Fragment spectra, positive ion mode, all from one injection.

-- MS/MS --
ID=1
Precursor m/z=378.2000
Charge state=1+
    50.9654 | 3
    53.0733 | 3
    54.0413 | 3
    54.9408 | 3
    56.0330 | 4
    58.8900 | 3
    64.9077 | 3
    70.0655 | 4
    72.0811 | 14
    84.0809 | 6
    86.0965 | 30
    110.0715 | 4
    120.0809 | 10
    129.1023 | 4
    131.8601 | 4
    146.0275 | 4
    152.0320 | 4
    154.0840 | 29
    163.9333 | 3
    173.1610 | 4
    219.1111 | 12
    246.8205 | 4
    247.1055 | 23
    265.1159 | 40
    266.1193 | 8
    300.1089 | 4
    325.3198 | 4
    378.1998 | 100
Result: Likely formula C17H29N3O5 ([M+Na]+, ion C17H29N3NaO5+). Estimated probability 0.93. Retention time: 180 s.
Peak assignments: 70.0655: C4H8N+; 72.0811: C4H10N+; 84.0809: C5H10N+; 86.0965: C5H12N+; 110.0715: C5H8N3+; 120.0809: C8H10N+; 129.1023: C6H13N2O+; 152.0320: C5H7NNaO3+; 154.0840: C6H13NNaO2+; 219.1111: C10H16N2NaO2+; 247.1055: C11H16N2NaO3+; 265.1159: C11H18N2NaO4+; 378.1998: precursor

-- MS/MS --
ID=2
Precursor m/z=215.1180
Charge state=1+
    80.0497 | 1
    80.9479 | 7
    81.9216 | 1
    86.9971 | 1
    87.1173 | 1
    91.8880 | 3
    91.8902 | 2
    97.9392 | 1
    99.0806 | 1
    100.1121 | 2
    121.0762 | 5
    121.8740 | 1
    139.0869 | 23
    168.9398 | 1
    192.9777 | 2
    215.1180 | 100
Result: Likely formula C13H14N2O ([M+H]+, ion C13H15N2O+). Estimated probability 0.94. Retention time: 187 s.
Peak assignments: 80.0497: C5H6N+; 99.0806: C6H11O+; 121.0762: C7H9N2+; 139.0869: C7H11N2O+; 215.1180: precursor

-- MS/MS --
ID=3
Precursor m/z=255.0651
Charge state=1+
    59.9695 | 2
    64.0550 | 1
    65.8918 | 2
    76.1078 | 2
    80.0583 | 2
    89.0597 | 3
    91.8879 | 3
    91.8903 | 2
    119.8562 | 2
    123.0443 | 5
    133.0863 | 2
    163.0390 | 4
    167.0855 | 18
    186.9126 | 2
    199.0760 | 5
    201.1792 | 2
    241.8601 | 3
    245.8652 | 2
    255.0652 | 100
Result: Ion formula C15H11O4+; adduct and structure open. Estimated probability 0.95. Retention time: 201 s.
Ranked candidates for C15H10O4 [M+H]+: Daidzein, O=c1c(-c2ccc(O)cc2)coc2cc(O)ccc12, p=0.15; something else, p=0.85
Peak assignments: 123.0443: C7H7O2+; 163.0390: C9H7O3+; 167.0855: C13H11+; 199.0760: C13H11O2+; 255.0652: precursor

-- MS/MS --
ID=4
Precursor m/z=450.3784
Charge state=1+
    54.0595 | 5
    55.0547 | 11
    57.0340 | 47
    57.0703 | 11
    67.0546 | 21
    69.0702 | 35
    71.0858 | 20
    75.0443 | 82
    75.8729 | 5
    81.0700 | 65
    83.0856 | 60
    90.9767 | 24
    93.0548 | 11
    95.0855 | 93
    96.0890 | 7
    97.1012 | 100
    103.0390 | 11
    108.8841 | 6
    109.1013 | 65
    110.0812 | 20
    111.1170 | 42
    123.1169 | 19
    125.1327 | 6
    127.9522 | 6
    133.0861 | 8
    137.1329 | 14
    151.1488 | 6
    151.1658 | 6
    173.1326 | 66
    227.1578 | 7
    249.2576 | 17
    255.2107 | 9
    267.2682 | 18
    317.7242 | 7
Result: Likely formula C24H48O6 ([M+NH4]+, ion C24H52NO6+). Estimated probability 0.95. Retention time: 355 s.
Peak assignments: 55.0547: C4H7+; 57.0340: C3H5O+; 57.0703: C4H9+; 67.0546: C5H7+; 69.0702: C5H9+; 71.0858: C5H11+; 75.0443: C3H7O2+; 81.0700: C6H9+; 83.0856: C6H11+; 93.0548: C3H9O3+; 95.0855: C7H11+; 97.1012: C7H13+; 103.0390: C4H7O3+; 109.1013: C8H13+; 111.1170: C8H15+; 123.1169: C9H15+; 125.1327: C9H17+; 137.1329: C10H17+; 151.1488: C11H19+; 173.1326: C13H17+

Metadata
Species: Clostridium scindens
Mass spectrometer: Q Exactive
Preparation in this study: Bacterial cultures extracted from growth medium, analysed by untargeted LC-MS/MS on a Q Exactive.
Sample metadata: strain: G000154505 | Clostridium scindens ATCC 35704; time: 72 h; material: bacterial culture; treatment: no bile acids (control)
Project: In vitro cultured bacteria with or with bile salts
